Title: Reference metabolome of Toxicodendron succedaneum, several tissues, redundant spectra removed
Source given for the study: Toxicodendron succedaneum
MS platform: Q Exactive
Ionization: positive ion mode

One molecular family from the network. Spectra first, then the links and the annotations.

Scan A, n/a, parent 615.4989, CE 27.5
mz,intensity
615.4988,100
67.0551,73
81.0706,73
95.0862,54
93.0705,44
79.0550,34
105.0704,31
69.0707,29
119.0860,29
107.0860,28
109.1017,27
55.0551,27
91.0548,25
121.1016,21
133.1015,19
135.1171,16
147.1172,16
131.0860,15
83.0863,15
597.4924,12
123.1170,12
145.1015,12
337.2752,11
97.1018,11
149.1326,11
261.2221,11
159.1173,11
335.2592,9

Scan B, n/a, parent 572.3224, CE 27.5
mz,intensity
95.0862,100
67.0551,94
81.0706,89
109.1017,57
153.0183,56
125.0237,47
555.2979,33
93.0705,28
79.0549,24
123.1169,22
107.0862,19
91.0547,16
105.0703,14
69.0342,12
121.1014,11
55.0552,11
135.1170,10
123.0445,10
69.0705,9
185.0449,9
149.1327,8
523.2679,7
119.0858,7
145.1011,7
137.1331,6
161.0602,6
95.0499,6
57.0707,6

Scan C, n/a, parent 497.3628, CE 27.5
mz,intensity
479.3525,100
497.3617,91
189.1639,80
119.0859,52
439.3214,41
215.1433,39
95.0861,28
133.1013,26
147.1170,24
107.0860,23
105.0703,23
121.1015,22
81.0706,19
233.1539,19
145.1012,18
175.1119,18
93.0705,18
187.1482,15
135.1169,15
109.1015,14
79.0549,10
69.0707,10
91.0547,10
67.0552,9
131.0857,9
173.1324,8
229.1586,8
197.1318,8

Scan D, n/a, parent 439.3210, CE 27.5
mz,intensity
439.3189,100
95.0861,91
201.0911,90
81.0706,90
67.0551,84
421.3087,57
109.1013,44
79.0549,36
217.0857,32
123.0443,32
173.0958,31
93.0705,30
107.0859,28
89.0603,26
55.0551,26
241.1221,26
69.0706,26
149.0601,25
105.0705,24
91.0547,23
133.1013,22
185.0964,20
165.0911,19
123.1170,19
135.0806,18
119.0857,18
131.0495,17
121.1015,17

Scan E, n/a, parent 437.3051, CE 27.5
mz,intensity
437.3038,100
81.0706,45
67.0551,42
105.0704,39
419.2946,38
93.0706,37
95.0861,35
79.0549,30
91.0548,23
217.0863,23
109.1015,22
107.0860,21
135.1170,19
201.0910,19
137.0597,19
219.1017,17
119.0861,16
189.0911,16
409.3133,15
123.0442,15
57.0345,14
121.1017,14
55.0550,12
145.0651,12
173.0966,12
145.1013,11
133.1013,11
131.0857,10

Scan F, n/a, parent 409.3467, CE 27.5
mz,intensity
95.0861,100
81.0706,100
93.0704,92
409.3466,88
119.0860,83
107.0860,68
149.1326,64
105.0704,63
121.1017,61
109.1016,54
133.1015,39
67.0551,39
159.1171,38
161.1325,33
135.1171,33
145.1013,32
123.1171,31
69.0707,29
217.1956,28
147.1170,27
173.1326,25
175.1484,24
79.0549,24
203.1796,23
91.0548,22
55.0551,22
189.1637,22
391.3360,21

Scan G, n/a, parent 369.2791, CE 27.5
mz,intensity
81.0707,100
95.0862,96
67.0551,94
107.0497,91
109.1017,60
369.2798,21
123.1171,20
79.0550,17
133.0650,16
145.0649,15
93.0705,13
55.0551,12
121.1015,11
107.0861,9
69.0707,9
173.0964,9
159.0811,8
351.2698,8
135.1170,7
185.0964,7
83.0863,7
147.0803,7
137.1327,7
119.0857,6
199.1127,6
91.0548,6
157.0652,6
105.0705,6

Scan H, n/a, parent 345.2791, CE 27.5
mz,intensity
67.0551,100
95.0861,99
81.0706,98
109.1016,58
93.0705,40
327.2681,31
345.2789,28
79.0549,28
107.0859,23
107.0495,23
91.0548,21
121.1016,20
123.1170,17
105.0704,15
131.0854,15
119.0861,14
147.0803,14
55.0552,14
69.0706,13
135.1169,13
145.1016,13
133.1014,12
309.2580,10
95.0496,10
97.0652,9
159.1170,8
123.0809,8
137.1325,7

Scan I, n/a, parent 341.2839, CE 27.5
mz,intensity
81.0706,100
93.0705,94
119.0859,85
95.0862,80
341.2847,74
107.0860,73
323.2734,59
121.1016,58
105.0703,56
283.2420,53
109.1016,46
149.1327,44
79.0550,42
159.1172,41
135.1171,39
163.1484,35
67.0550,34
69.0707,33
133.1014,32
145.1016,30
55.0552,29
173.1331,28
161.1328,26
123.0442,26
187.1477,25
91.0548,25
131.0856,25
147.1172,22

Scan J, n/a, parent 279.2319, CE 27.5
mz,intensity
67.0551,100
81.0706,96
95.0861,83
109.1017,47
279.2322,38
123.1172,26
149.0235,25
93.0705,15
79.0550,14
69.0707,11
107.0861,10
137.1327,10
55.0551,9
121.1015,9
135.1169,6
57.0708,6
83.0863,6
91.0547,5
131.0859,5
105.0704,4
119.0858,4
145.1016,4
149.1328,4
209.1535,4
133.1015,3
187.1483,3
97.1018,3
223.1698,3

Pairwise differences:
H to A: +270.2198, +C16H30O3
I to A: +274.2150, +C15H30O4
H to G: +24.0000, +C2
J to H: +66.0472, +C5H6
H to E: +92.0260, +C6H4O
H to D: +94.0419, +C6H6O
H to B: +227.0433, +C9H9NO6
I to F: +68.0628, +C5H8
I to C: +156.0789, +C8H12O3

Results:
A: Likely formula C39H66O5 ([M+H]+, ion C39H67O5+). Likely class: Glycerolipids.
H: The ion is C23H37O2+.
I: The ion is C24H37O+.
G: The ion is C25H37O2+.
J: The ion is C18H31O2+. Likely class: Fatty Acyls.
E: The ion is C29H41O3+.
D: The ion is C29H43O3+.
B: Likely formula C32H42O8 ([M+NH4]+, ion C32H46NO8+).
F: The ion is C29H45O+.
C: The ion is C32H49O4+.
